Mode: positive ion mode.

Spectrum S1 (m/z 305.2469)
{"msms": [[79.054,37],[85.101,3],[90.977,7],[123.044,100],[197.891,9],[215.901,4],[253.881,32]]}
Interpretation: C20H33O2+; most likely C20H32O2 as [M+H]+. No structure assigned. RT = 29 s.
Candidates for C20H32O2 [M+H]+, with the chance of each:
tridecyl benzoate, CCCCCCCCCCCCCOC(=O)c1ccccc1: 0.29
11-methyldodecyl benzoate, CC(C)CCCCCCCCCCOC(=O)c1ccccc1: 0.15
3-methyldodecyl benzoate, CCCCCCCCCC(C)CCOC(=O)c1ccccc1: 0.08
[(2R)-tridecan-2-yl] benzoate, CCCCCCCCCCCC(C)OC(=O)c1ccccc1: 0.05
3-butylnonyl benzoate, CCCCCCC(CCCC)CCOC(=O)c1ccccc1: 0.04
none of these: 0.39
Annotated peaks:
79.054 C6H7+
123.044 C7H7O2+

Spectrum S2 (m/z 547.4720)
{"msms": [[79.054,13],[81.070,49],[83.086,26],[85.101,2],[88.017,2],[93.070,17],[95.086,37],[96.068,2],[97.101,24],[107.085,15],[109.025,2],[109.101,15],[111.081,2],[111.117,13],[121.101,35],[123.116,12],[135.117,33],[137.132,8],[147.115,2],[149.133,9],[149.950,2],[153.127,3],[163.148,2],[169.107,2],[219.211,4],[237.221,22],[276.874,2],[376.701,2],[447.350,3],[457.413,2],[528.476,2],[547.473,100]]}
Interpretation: Ion formula C35H63O4+; adduct and structure open. Likely class: Glycerolipids. RT = 342 s.
Annotated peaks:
79.054 C6H7+
81.070 C6H9+
83.086 C6H11+
85.101 C6H13+
93.070 C7H9+
95.086 C7H11+
97.101 C7H13+
107.085 C8H11+
109.101 C8H13+
111.081 C7H11O+
111.117 C8H15+
121.101 C9H13+
123.116 C9H15+
135.117 C10H15+
137.132 C10H17+
149.133 C11H17+
153.127 C10H17O+
163.148 C12H19+
219.211 C16H27+
237.221 C16H29O+
547.473 precursor

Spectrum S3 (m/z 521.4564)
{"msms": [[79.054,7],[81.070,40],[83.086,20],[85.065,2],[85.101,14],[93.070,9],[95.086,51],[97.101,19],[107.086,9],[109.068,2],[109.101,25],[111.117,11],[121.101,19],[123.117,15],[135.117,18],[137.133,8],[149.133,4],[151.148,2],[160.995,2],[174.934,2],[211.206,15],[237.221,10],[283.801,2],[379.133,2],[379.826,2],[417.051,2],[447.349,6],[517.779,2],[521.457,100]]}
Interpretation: Ion formula C33H61O4+; adduct and structure open. RT = 347 s.
Annotated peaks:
79.054 C6H7+
81.070 C6H9+
83.086 C6H11+
85.101 C6H13+
93.070 C7H9+
95.086 C7H11+
97.101 C7H13+
107.086 C8H11+
109.101 C8H13+
111.117 C8H15+
121.101 C9H13+
123.117 C9H15+
135.117 C10H15+
137.133 C10H17+
149.133 C11H17+
151.148 C11H19+
211.206 C14H27O+
237.221 C16H29O+
521.457 precursor

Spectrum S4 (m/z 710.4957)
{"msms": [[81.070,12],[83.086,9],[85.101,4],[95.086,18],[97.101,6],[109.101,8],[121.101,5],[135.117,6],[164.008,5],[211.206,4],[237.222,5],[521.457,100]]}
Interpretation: Fragments are those of a phosphatidylglycerol (or its isomer BMP). Mass fits PG 30:1, C36H69O10P, as [M+NH4]+. RT = 355 s.
Annotated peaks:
81.070 C6H9+
83.086 C6H11+
85.101 C6H13+
95.086 C7H11+
97.101 C7H13+
109.101 C8H13+
121.101 C9H13+
135.117 C10H15+
211.206 C14H27O+
237.222 C16H29O+
521.457 C33H61O4+

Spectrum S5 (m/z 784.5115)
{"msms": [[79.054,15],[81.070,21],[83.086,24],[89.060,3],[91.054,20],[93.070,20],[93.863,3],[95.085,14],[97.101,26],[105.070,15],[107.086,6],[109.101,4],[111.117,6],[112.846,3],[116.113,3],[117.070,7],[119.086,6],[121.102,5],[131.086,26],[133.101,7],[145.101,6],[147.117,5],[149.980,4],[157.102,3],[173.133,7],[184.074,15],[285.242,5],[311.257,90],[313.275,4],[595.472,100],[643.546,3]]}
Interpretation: Lipid: PG 36:6 (C42H71O10P, [M+NH4]+). RT = 356 s.
Annotated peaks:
79.054 C6H7+
81.070 C6H9+
83.086 C6H11+
91.054 C7H7+
93.070 C7H9+
95.085 C7H11+
97.101 C7H13+
105.070 C8H9+
107.086 C8H11+
111.117 C8H15+
117.070 C9H9+
119.086 C9H11+
121.102 C9H13+
131.086 C10H11+
133.101 C10H13+
145.101 C11H13+
147.117 C11H15+
173.133 C13H17+
285.242 C17H33O3+
311.257 C19H35O3+
313.275 C19H37O3+

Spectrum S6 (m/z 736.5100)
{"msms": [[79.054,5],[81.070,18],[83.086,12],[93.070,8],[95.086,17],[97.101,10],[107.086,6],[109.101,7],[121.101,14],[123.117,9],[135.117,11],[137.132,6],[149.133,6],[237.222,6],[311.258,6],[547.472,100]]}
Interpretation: PG 32:2, C38H71O10P, [M+NH4]+; phosphatidylglycerol (or its isomer BMP) by its class-specific fragments. RT = 356 s.
Annotated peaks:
79.054 C6H7+
81.070 C6H9+
83.086 C6H11+
93.070 C7H9+
95.086 C7H11+
97.101 C7H13+
107.086 C8H11+
109.101 C8H13+
121.101 C9H13+
123.117 C9H15+
135.117 C10H15+
137.132 C10H17+
149.133 C11H17+
237.222 C16H29O+
311.258 C19H35O3+
547.472 C35H63O4+

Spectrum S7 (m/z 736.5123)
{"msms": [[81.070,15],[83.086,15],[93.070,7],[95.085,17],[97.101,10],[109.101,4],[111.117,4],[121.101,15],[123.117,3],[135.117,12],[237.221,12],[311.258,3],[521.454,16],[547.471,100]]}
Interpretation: phosphatidylglycerol (or its isomer BMP); PG 32:2; C38H71O10P; [M+NH4]+. RT = 387 s.
Annotated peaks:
81.070 C6H9+
83.086 C6H11+
93.070 C7H9+
95.085 C7H11+
97.101 C7H13+
109.101 C8H13+
121.101 C9H13+
135.117 C10H15+
237.221 C16H29O+
547.471 C35H63O4+

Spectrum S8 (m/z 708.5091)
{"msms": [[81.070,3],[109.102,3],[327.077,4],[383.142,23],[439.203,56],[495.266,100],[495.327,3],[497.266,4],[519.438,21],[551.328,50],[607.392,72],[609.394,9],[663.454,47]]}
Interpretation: No confident match or formula. RT = 399 s

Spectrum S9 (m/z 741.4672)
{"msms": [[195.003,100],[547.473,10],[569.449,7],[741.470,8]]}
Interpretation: C38H71NaO10P+; most likely C38H71O10P as [M+Na]+. No structure assigned. Likely class: Glycerophospholipids. RT = 482 s.
Annotated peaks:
195.003 C3H9NaO6P+
547.473 C35H63O4+
741.470 precursor

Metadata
Instrument: Q-Exactive
Run type: blank
Dataset: Pseudonitzschia Metabolomes
Accession: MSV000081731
